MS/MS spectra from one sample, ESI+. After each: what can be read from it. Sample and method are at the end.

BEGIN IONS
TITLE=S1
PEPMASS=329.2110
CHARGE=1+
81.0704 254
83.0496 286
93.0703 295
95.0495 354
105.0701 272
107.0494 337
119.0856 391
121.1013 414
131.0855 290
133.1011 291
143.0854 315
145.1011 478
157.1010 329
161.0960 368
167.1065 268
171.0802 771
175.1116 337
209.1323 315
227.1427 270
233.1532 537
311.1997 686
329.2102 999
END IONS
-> Composition C21H29O3+; not identified further. Observed at 9.5 min.
Peak formulas, by exact mass: m/z 329.2102 C21H29O3+ precursor; m/z 233.1532 C15H21O2+ (loss of C6H8O); m/z 227.1427 C16H19O+; m/z 209.1323 C16H17+; m/z 175.1116 C12H15O+; m/z 171.0802 C12H11O+; m/z 167.1065 C10H15O2+; m/z 161.0960 C11H13O+; m/z 157.1010 C12H13+; m/z 143.0854 C11H11+; m/z 131.0855 C10H11+; m/z 119.0856 C9H11+; m/z 107.0494 C7H7O+; m/z 105.0701 C8H9+; m/z 95.0495 C6H7O+; m/z 93.0703 C7H9+; m/z 83.0496 C5H7O+; m/z 81.0704 C6H9+

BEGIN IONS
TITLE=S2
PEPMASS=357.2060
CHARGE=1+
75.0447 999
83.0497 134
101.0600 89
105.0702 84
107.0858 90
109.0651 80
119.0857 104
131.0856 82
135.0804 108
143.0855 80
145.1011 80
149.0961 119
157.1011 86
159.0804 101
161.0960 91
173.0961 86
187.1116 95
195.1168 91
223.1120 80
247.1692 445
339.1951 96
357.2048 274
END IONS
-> Composition C22H29O4+; not identified further. Observed at 9.5 min.
Peak formulas, by exact mass: m/z 357.2048 C22H29O4+ precursor; m/z 339.1951 C22H27O3+ (loss of H2O); m/z 247.1692 C16H23O2+; m/z 223.1120 C16H15O+; m/z 195.1168 C15H15+; m/z 187.1116 C13H15O+; m/z 173.0961 C12H13O+; m/z 161.0960 C11H13O+; m/z 159.0804 C11H11O+; m/z 157.1011 C12H13+; m/z 143.0855 C11H11+; m/z 131.0856 C10H11+; m/z 119.0857 C9H11+; m/z 109.0651 C7H9O+; m/z 107.0858 C8H11+; m/z 105.0702 C8H9+; m/z 101.0600 C5H9O2+; m/z 83.0497 C5H7O+; m/z 75.0447 C3H7O2+

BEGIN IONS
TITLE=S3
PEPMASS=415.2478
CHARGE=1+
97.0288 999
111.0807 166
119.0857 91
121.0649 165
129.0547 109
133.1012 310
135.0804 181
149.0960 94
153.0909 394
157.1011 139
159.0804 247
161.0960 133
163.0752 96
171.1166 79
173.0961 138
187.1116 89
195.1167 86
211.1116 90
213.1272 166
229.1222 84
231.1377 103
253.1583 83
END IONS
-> Composition C25H35O5+; not identified further. Observed at 9.6 min.
Peak formulas, by exact mass: m/z 253.1583 C18H21O+; m/z 231.1377 C15H19O2+; m/z 229.1222 C15H17O2+; m/z 213.1272 C15H17O+; m/z 211.1116 C15H15O+; m/z 195.1167 C15H15+; m/z 187.1116 C13H15O+; m/z 173.0961 C12H13O+; m/z 171.1166 C13H15+; m/z 163.0752 C10H11O2+; m/z 161.0960 C11H13O+; m/z 159.0804 C11H11O+; m/z 157.1011 C12H13+; m/z 153.0909 C9H13O2+; m/z 129.0547 C6H9O3+; m/z 121.0649 C8H9O+; m/z 119.0857 C9H11+; m/z 111.0807 C7H11O+; m/z 97.0288 C5H5O2+

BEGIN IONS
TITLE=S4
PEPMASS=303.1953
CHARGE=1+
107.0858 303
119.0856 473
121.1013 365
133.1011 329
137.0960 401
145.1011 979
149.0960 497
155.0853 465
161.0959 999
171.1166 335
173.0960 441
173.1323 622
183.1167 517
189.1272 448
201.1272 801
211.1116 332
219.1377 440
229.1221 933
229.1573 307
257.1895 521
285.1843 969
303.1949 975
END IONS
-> Composition C19H27O3+; not identified further. Observed at 9.6 min.
Peak formulas, by exact mass: m/z 303.1949 C19H27O3+ precursor; m/z 285.1843 C19H25O2+ (loss of H2O); m/z 257.1895 C18H25O+ (loss of CH2O2); m/z 229.1221 C15H17O2+ (loss of C4H10O); m/z 219.1377 C14H19O2+ (loss of C5H8O); m/z 201.1272 C14H17O+; m/z 189.1272 C13H17O+; m/z 183.1167 C14H15+; m/z 173.1323 C13H17+; m/z 173.0960 C12H13O+; m/z 171.1166 C13H15+; m/z 161.0959 C11H13O+; m/z 155.0853 C12H11+; m/z 137.0960 C9H13O+; m/z 119.0856 C9H11+; m/z 107.0858 C8H11+

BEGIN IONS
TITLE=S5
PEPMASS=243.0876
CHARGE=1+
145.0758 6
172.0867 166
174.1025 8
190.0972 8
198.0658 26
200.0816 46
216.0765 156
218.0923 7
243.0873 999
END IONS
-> [M+H]+ of lumichrome (C12H10N4O2); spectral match. Cc1cc2nc3[nH]c(=O)[nH]c(=O)c3nc2cc1C. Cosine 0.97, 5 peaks. Observed at 9.6 min.
Peak formulas, by exact mass: m/z 243.0873 C12H11N4O2+ precursor; m/z 216.0765 C11H10N3O2+ (loss of HCN); m/z 200.0816 C11H10N3O+ (loss of HNCO); m/z 198.0658 C11H8N3O+ (loss of CH3NO); m/z 172.0867 C10H10N3+ (loss of C2HNO2)

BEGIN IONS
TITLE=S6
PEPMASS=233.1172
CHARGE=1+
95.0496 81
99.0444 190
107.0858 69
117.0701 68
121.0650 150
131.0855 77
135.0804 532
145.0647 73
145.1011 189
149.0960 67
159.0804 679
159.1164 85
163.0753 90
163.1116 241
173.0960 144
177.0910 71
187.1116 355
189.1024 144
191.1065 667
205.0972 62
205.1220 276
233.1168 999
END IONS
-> Composition C14H17O3+; not identified further. Observed at 9.6 min.
Peak formulas, by exact mass: m/z 233.1168 C14H17O3+ precursor; m/z 205.1220 C13H17O2+ (loss of CO); m/z 191.1065 C12H15O2+ (loss of C2H2O); m/z 187.1116 C13H15O+ (loss of CH2O2); m/z 177.0910 C11H13O2+ (loss of C3H4O); m/z 173.0960 C12H13O+ (loss of C2H4O2); m/z 163.1116 C11H15O+ (loss of C3H2O2); m/z 163.0753 C10H11O2+ (loss of C4H6O); m/z 159.1164 C12H15+ (loss of C2H2O3); m/z 159.0804 C11H11O+ (loss of C3H6O2); m/z 145.0647 C10H9O+ (loss of C4H8O2); m/z 131.0855 C10H11+; m/z 121.0650 C8H9O+; m/z 117.0701 C9H9+; m/z 107.0858 C8H11+; m/z 99.0444 C5H7O2+; m/z 95.0496 C6H7O+

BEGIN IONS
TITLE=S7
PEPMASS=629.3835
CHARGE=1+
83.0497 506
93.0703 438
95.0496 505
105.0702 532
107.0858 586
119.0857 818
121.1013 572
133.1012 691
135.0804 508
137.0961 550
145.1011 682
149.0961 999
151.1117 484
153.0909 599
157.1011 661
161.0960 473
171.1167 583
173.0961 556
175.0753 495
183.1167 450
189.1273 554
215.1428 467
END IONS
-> Ion C40H53O6+, likely [M+H]+ of C40H52O6; structure open. Observed at 9.6 min.
Peak formulas, by exact mass: m/z 215.1428 C15H19O+; m/z 189.1273 C13H17O+; m/z 183.1167 C14H15+; m/z 175.0753 C11H11O2+; m/z 173.0961 C12H13O+; m/z 171.1167 C13H15+; m/z 161.0960 C11H13O+; m/z 157.1011 C12H13+; m/z 153.0909 C9H13O2+; m/z 151.1117 C10H15O+; m/z 137.0961 C9H13O+; m/z 119.0857 C9H11+; m/z 107.0858 C8H11+; m/z 105.0702 C8H9+; m/z 95.0496 C6H7O+; m/z 93.0703 C7H9+; m/z 83.0497 C5H7O+

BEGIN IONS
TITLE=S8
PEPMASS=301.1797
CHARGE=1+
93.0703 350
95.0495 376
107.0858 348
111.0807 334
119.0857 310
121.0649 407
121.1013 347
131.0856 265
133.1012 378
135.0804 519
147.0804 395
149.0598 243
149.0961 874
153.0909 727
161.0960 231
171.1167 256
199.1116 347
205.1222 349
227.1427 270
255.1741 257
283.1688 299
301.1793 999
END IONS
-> Composition C19H25O3+; not identified further. Observed at 9.6 min.
Peak formulas, by exact mass: m/z 301.1793 C19H25O3+ precursor; m/z 283.1688 C19H23O2+ (loss of H2O); m/z 255.1741 C18H23O+ (loss of CH2O2); m/z 227.1427 C16H19O+ (loss of C3H6O2); m/z 205.1222 C13H17O2+ (loss of C6H8O); m/z 199.1116 C14H15O+; m/z 171.1167 C13H15+; m/z 161.0960 C11H13O+; m/z 153.0909 C9H13O2+; m/z 149.0598 C9H9O2+; m/z 147.0804 C10H11O+; m/z 131.0856 C10H11+; m/z 121.0649 C8H9O+; m/z 119.0857 C9H11+; m/z 111.0807 C7H11O+; m/z 107.0858 C8H11+; m/z 95.0495 C6H7O+; m/z 93.0703 C7H9+

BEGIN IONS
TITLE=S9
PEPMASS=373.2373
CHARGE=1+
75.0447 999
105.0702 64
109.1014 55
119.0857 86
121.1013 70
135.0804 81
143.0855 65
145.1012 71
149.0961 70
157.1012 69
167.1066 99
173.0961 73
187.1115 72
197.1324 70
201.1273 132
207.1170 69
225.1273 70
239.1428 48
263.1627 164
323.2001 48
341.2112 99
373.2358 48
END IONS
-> Composition C23H33O4+; not identified further. Observed at 9.6 min.
Peak formulas, by exact mass: m/z 373.2358 C23H33O4+ precursor; m/z 341.2112 C22H29O3+ (loss of CH4O); m/z 323.2001 C22H27O2+ (loss of CH6O2); m/z 239.1428 C17H19O+; m/z 225.1273 C16H17O+; m/z 201.1273 C14H17O+; m/z 197.1324 C15H17+; m/z 187.1115 C13H15O+; m/z 173.0961 C12H13O+; m/z 167.1066 C10H15O2+; m/z 157.1012 C12H13+; m/z 143.0855 C11H11+; m/z 119.0857 C9H11+; m/z 109.1014 C8H13+; m/z 105.0702 C8H9+; m/z 75.0447 C3H7O2+

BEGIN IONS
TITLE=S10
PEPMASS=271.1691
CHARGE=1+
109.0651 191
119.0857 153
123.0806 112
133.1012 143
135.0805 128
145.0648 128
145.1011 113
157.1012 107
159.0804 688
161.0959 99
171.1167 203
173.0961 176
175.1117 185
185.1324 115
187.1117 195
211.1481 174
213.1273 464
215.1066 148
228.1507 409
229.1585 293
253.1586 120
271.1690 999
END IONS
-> Composition C18H23O2+; not identified further. Observed at 9.6 min.
Peak formulas, by exact mass: m/z 271.1690 C18H23O2+ precursor; m/z 253.1586 C18H21O+ (loss of H2O); m/z 229.1585 C16H21O+ (loss of C2H2O); m/z 228.1507 C16H20O+•; m/z 215.1066 C14H15O2+ (loss of C4H8); m/z 213.1273 C15H17O+ (loss of C3H6O); m/z 211.1481 C16H19+ (loss of C2H4O2); m/z 187.1117 C13H15O+ (loss of C5H8O); m/z 185.1324 C14H17+ (loss of C4H6O2); m/z 175.1117 C12H15O+ (loss of C6H8O); m/z 173.0961 C12H13O+ (loss of C6H10O); m/z 171.1167 C13H15+; m/z 161.0959 C11H13O+; m/z 159.0804 C11H11O+; m/z 157.1012 C12H13+; m/z 145.0648 C10H9O+; m/z 119.0857 C9H11+; m/z 109.0651 C7H9O+

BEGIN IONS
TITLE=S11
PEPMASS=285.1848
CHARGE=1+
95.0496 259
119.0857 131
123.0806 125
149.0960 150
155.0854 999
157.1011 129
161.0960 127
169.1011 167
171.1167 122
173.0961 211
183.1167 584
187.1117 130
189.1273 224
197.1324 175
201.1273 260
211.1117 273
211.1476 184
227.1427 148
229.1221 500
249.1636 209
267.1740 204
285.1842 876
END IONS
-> Composition C19H25O2+; not identified further. Observed at 9.6 min.
Peak formulas, by exact mass: m/z 285.1842 C19H25O2+ precursor; m/z 267.1740 C19H23O+ (loss of H2O); m/z 249.1636 C19H21+ (loss of 2 H2O); m/z 229.1221 C15H17O2+ (loss of C4H8); m/z 227.1427 C16H19O+ (loss of C3H6O); m/z 211.1476 C16H19+ (loss of C3H6O2); m/z 211.1117 C15H15O+ (loss of C4H10O); m/z 201.1273 C14H17O+ (loss of C5H8O); m/z 197.1324 C15H17+ (loss of C4H8O2); m/z 189.1273 C13H17O+ (loss of C6H8O); m/z 187.1117 C13H15O+ (loss of C6H10O); m/z 183.1167 C14H15+; m/z 173.0961 C12H13O+; m/z 171.1167 C13H15+; m/z 169.1011 C13H13+; m/z 161.0960 C11H13O+; m/z 157.1011 C12H13+; m/z 155.0854 C12H11+; m/z 119.0857 C9H11+; m/z 95.0496 C6H7O+

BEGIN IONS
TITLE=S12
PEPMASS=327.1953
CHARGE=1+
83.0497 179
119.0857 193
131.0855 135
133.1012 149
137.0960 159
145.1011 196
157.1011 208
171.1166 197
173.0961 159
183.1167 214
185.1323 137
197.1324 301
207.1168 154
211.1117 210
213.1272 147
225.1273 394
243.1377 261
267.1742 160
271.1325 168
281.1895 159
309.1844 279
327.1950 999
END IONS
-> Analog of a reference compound (CC(C=CC1=C(C)CCCC1(C)C)=CC=C1COC(=O)C=C1C); mass difference +13.9793, +O -H2. Ion C21H27O3+, neutral C21H26O3. The formula is firmer than the structure. Observed at 9.6 min.
Peak formulas, by exact mass: m/z 327.1950 C21H27O3+ precursor; m/z 309.1844 C21H25O2+ (loss of H2O); m/z 281.1895 C20H25O+ (loss of CH2O2); m/z 271.1325 C17H19O3+ (loss of C4H8); m/z 243.1377 C16H19O2+ (loss of C5H8O); m/z 225.1273 C16H17O+; m/z 213.1272 C15H17O+; m/z 211.1117 C15H15O+; m/z 197.1324 C15H17+; m/z 185.1323 C14H17+; m/z 183.1167 C14H15+; m/z 173.0961 C12H13O+; m/z 171.1166 C13H15+; m/z 157.1011 C12H13+; m/z 137.0960 C9H13O+; m/z 131.0855 C10H11+; m/z 119.0857 C9H11+; m/z 83.0497 C5H7O+

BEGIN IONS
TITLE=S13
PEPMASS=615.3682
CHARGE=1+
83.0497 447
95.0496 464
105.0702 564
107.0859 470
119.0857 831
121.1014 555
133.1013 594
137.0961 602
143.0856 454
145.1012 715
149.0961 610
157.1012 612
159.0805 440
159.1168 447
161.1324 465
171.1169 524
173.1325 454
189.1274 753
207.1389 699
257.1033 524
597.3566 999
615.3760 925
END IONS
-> Not annotated. Observed at 9.6 min.

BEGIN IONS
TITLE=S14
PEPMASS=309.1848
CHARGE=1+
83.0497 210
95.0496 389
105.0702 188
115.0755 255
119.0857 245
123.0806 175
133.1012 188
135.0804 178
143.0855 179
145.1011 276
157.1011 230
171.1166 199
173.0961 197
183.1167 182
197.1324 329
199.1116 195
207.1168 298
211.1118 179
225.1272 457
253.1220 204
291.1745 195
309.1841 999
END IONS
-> Composition C21H25O2+; not identified further. Observed at 9.6 min.
Peak formulas, by exact mass: m/z 309.1841 C21H25O2+ precursor; m/z 291.1745 C21H23O+ (loss of H2O); m/z 253.1220 C17H17O2+ (loss of C4H8); m/z 225.1272 C16H17O+ (loss of C5H8O); m/z 211.1118 C15H15O+ (loss of C6H10O); m/z 207.1168 C16H15+; m/z 199.1116 C14H15O+; m/z 197.1324 C15H17+; m/z 183.1167 C14H15+; m/z 173.0961 C12H13O+; m/z 171.1166 C13H15+; m/z 157.1011 C12H13+; m/z 143.0855 C11H11+; m/z 119.0857 C9H11+; m/z 115.0755 C6H11O2+; m/z 105.0702 C8H9+; m/z 95.0496 C6H7O+; m/z 83.0497 C5H7O+

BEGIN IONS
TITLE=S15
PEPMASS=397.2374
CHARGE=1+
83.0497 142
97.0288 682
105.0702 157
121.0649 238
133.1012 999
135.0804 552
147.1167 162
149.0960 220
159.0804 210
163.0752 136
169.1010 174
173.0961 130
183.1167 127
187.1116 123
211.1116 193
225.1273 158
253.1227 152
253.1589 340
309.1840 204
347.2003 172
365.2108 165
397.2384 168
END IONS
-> Composition C25H33O4+; not identified further. Observed at 9.6 min.
Peak formulas, by exact mass: m/z 397.2384 C25H33O4+ precursor; m/z 365.2108 C24H29O3+ (loss of CH4O); m/z 347.2003 C24H27O2+ (loss of CH6O2); m/z 253.1589 C18H21O+; m/z 253.1227 C17H17O2+; m/z 225.1273 C16H17O+; m/z 211.1116 C15H15O+; m/z 187.1116 C13H15O+; m/z 183.1167 C14H15+; m/z 173.0961 C12H13O+; m/z 169.1010 C13H13+; m/z 163.0752 C10H11O2+; m/z 159.0804 C11H11O+; m/z 147.1167 C11H15+; m/z 121.0649 C8H9O+; m/z 105.0702 C8H9+; m/z 97.0288 C5H5O2+; m/z 83.0497 C5H7O+

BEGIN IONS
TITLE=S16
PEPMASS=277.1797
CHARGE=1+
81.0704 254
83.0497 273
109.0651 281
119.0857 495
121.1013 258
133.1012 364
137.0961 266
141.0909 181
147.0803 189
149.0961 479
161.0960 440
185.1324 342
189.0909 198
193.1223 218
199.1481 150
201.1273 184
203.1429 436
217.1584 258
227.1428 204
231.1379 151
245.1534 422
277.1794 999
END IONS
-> Composition C17H25O3+; not identified further. Observed at 9.6 min.
Peak formulas, by exact mass: m/z 277.1794 C17H25O3+ precursor; m/z 245.1534 C16H21O2+ (loss of CH4O); m/z 231.1379 C15H19O2+ (loss of C2H6O); m/z 227.1428 C16H19O+ (loss of CH6O2); m/z 217.1584 C15H21O+ (loss of C2H4O2); m/z 203.1429 C14H19O+ (loss of C3H6O2); m/z 201.1273 C14H17O+ (loss of C3H8O2); m/z 199.1481 C15H19+ (loss of C2H6O3); m/z 193.1223 C12H17O2+ (loss of C5H8O); m/z 189.0909 C12H13O2+ (loss of C5H12O); m/z 185.1324 C14H17+ (loss of C3H8O3); m/z 161.0960 C11H13O+; m/z 147.0803 C10H11O+; m/z 141.0909 C8H13O2+; m/z 137.0961 C9H13O+; m/z 119.0857 C9H11+; m/z 109.0651 C7H9O+; m/z 83.0497 C5H7O+; m/z 81.0704 C6H9+

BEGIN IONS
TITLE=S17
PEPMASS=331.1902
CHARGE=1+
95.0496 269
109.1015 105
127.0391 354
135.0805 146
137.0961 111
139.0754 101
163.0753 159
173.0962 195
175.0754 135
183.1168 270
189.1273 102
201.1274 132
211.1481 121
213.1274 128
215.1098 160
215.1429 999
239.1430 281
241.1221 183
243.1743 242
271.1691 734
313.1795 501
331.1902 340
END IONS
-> Composition C20H27O4+; not identified further. Observed at 9.6 min.
Peak formulas, by exact mass: m/z 331.1902 C20H27O4+ precursor; m/z 313.1795 C20H25O3+ (loss of H2O); m/z 271.1691 C18H23O2+ (loss of C2H4O2); m/z 243.1743 C17H23O+ (loss of C3H4O3); m/z 241.1221 C16H17O2+ (loss of C4H10O2); m/z 239.1430 C17H19O+ (loss of C3H8O3); m/z 215.1429 C15H19O+; m/z 213.1274 C15H17O+; m/z 211.1481 C16H19+; m/z 201.1274 C14H17O+; m/z 189.1273 C13H17O+; m/z 183.1168 C14H15+; m/z 175.0754 C11H11O2+; m/z 173.0962 C12H13O+; m/z 163.0753 C10H11O2+; m/z 139.0754 C8H11O2+; m/z 137.0961 C9H13O+; m/z 127.0391 C6H7O3+; m/z 109.1015 C8H13+; m/z 95.0496 C6H7O+

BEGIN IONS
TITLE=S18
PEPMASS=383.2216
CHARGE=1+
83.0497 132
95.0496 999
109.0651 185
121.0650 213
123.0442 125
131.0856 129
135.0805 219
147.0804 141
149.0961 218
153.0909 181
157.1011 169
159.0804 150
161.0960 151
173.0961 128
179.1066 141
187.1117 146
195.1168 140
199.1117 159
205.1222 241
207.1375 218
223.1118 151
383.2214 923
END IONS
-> Composition C24H31O4+; not identified further. Observed at 9.6 min.
Peak formulas, by exact mass: m/z 383.2214 C24H31O4+ precursor; m/z 223.1118 C16H15O+; m/z 207.1375 C13H19O2+; m/z 205.1222 C13H17O2+; m/z 199.1117 C14H15O+; m/z 195.1168 C15H15+; m/z 187.1117 C13H15O+; m/z 179.1066 C11H15O2+; m/z 173.0961 C12H13O+; m/z 161.0960 C11H13O+; m/z 159.0804 C11H11O+; m/z 157.1011 C12H13+; m/z 153.0909 C9H13O2+; m/z 147.0804 C10H11O+; m/z 131.0856 C10H11+; m/z 123.0442 C7H7O2+; m/z 121.0650 C8H9O+; m/z 109.0651 C7H9O+; m/z 95.0496 C6H7O+; m/z 83.0497 C5H7O+

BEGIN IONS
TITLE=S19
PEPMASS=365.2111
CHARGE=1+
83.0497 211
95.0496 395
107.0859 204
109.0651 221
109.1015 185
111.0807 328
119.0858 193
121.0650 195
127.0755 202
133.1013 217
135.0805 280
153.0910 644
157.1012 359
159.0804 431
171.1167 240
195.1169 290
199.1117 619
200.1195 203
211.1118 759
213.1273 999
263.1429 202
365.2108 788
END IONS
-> Composition C24H29O3+; not identified further. May be an in-source fragment of S15. Observed at 9.6 min.
Peak formulas, by exact mass: m/z 365.2108 C24H29O3+ precursor; m/z 263.1429 C19H19O+; m/z 213.1273 C15H17O+; m/z 211.1118 C15H15O+; m/z 200.1195 C14H16O+•; m/z 199.1117 C14H15O+; m/z 195.1169 C15H15+; m/z 171.1167 C13H15+; m/z 159.0804 C11H11O+; m/z 157.1012 C12H13+; m/z 153.0910 C9H13O2+; m/z 127.0755 C7H11O2+; m/z 121.0650 C8H9O+; m/z 119.0858 C9H11+; m/z 111.0807 C7H11O+; m/z 109.1015 C8H13+; m/z 109.0651 C7H9O+; m/z 107.0859 C8H11+; m/z 95.0496 C6H7O+; m/z 83.0497 C5H7O+

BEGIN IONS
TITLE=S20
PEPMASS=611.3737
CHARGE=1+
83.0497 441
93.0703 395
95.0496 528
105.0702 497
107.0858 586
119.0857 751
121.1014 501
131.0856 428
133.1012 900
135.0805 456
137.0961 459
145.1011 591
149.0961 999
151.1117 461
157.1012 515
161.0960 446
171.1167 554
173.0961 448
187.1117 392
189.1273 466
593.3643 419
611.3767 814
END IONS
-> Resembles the [M+H]+ spectrum of Astaxanthin (CC(C=CC=C(C)C=CC1C(C)C(=O)C(=O)CC1(C)C)=CC=CC=C(C)C=CC=C(C)C=CC1C(C)C(=O)C(=O)CC1(C)C, m/z 597.3938); the precursor differs by +O -H2. So [M+H]+ of C40H50O5. The scaffold is a hypothesis. Observed at 9.6 min.
Peak formulas, by exact mass: m/z 611.3767 C40H51O5+ precursor; m/z 189.1273 C13H17O+; m/z 187.1117 C13H15O+; m/z 173.0961 C12H13O+; m/z 171.1167 C13H15+; m/z 161.0960 C11H13O+; m/z 157.1012 C12H13+; m/z 137.0961 C9H13O+; m/z 131.0856 C10H11+; m/z 119.0857 C9H11+; m/z 107.0858 C8H11+; m/z 105.0702 C8H9+; m/z 95.0496 C6H7O+; m/z 93.0703 C7H9+; m/z 83.0497 C5H7O+

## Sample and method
Source given for the study: Bacillariophyta
Mass spectrometer: Q Exactive
Preparation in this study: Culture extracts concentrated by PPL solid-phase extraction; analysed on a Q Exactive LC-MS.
Extract: PPL solid-phase extraction
Title: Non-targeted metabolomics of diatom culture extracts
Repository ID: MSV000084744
